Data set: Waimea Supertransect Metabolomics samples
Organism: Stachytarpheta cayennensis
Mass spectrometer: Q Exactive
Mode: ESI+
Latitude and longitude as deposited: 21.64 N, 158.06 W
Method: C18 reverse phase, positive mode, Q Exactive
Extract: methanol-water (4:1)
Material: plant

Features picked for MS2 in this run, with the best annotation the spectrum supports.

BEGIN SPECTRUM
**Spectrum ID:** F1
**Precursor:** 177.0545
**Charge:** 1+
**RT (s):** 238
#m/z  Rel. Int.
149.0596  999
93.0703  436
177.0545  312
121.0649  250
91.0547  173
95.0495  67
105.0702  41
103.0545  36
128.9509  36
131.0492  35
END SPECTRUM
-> Ion formula C10H9O3+; adduct and structure open.
Peak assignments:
- 91.0547 = C7H7+ (C3H2O3 lost)
- 93.0703 = C7H9+ (C3O3 lost)
- 95.0495 = C6H7O+ (C4H2O2 lost)
- 105.0702 = C8H9+ (C2O3 lost)
- 121.0649 = C8H9O+ (C2O2 lost)
- 149.0596 = C9H9O2+ (CO lost)
- 177.0545 = precursor

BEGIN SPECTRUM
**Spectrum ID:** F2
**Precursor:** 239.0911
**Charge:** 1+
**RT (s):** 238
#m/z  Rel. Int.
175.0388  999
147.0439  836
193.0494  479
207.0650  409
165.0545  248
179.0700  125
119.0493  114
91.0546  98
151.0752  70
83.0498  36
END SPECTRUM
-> Ion formula C12H15O5+; adduct and structure open.
Peak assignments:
- 91.0546 = C7H7+
- 119.0493 = C8H7O+
- 147.0439 = C9H7O2+ (C3H8O3 lost)
- 151.0752 = C9H11O2+ (C3H4O3 lost)
- 165.0545 = C9H9O3+ (C3H6O2 lost)
- 175.0388 = C10H7O3+ (C2H8O2 lost)
- 179.0700 = C10H11O3+ (C2H4O2 lost)
- 193.0494 = C10H9O4+ (C2H6O lost)
- 207.0650 = C11H11O4+ (CH4O lost)

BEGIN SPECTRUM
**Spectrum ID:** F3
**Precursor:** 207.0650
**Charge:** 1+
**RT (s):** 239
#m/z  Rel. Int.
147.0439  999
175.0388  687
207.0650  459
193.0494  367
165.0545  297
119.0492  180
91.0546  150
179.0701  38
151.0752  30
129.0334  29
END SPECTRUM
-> Ion formula C11H11O4+; adduct and structure open.
Peak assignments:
- 91.0546 = C7H7+
- 119.0492 = C8H7O+ (C3H4O3 lost)
- 147.0439 = C9H7O2+ (C2H4O2 lost)
- 165.0545 = C9H9O3+ (C2H2O lost)
- 175.0388 = C10H7O3+ (CH4O lost)
- 193.0494 = C10H9O4+ (CH2 lost)
- 207.0650 = precursor

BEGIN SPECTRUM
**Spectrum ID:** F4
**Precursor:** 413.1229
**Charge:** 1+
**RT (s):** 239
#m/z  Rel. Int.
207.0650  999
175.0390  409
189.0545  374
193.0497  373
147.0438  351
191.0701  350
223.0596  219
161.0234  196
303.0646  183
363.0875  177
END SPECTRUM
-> Ion formula C22H21O8+; adduct and structure open.
Peak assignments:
- 147.0438 = C9H7O2+
- 161.0234 = C9H5O3+
- 175.0390 = C10H7O3+
- 189.0545 = C11H9O3+
- 191.0701 = C11H11O3+
- 193.0497 = C10H9O4+
- 207.0650 = C11H11O4+
- 223.0596 = C11H11O5+
- 363.0875 = C21H15O6+ (CH6O2 lost)

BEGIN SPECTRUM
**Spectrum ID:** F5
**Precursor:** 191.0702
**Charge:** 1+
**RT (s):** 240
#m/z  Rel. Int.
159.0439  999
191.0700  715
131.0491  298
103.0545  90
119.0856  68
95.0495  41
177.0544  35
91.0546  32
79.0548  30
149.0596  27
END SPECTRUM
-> Ion formula C11H11O3+; adduct and structure open.
Peak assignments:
- 95.0495 = C6H7O+ (C5H4O2 lost)
- 103.0545 = C8H7+ (C3H4O3 lost)
- 119.0856 = C9H11+ (C2O3 lost)
- 131.0491 = C9H7O+ (C2H4O2 lost)
- 159.0439 = C10H7O2+ (CH4O lost)
- 191.0700 = precursor

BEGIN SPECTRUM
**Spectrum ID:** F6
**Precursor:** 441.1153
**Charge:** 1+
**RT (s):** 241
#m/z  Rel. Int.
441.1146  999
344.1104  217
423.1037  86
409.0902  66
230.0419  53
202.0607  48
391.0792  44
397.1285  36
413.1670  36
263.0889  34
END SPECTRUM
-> Ion C21H22NaO9+, likely [M+Na]+ of C21H22O9; structure open.
Peak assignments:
- 202.0607 = C10H11NaO3+•
- 230.0419 = C9H10O7+•
- 263.0889 = C12H16NaO5+
- 344.1104 = C15H20O9+•
- 409.0902 = C20H18NaO8+ (CH4O lost)
- 441.1146 = precursor

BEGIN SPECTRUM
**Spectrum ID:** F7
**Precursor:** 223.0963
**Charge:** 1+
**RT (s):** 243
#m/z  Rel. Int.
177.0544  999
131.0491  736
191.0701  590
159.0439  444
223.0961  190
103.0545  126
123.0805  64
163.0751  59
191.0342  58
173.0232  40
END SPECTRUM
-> Ion C12H15O4+, likely [M+H]+ of C12H14O4; structure open.
Chance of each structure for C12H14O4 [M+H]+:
- 6% dimethyl 2-benzylpropanedioate, COC(=O)C(Cc1ccccc1)C(=O)OC
- 4% dimethyl 3,3a,6,6a-tetrahydropentalene-1,4-dicarboxylate, COC(=O)C1=CCC2C(C(=O)OC)=CCC12
- 90% none of these
Peak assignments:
- 103.0545 = C8H7+
- 123.0805 = C8H11O+
- 131.0491 = C9H7O+ (C3H8O3 lost)
- 159.0439 = C10H7O2+ (C2H8O2 lost)
- 163.0751 = C10H11O2+ (C2H4O2 lost)
- 177.0544 = C10H9O3+ (C2H6O lost)
- 191.0701 = C11H11O3+ (CH4O lost)
- 223.0961 = precursor

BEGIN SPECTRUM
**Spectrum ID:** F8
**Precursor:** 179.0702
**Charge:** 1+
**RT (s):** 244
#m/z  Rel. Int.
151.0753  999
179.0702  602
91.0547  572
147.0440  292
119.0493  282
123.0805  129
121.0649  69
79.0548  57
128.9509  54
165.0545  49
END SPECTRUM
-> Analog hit: IsoFerulic acid | COc1ccc(C=CC(=O)O)cc1O | [M+H-H2O]+ | delta +2.0157 | +H2. Ion formula C10H11O3+. Treat the relationship as a lead only.
Peak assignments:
- 79.0548 = C6H7+
- 91.0547 = C7H7+ (C3H4O3 lost)
- 119.0493 = C8H7O+ (C2H4O2 lost)
- 121.0649 = C8H9O+ (C2H2O2 lost)
- 123.0805 = C8H11O+ (C2O2 lost)
- 147.0440 = C9H7O2+ (CH4O lost)
- 151.0753 = C9H11O2+ (CO lost)
- 165.0545 = C9H9O3+ (CH2 lost)
- 179.0702 = precursor
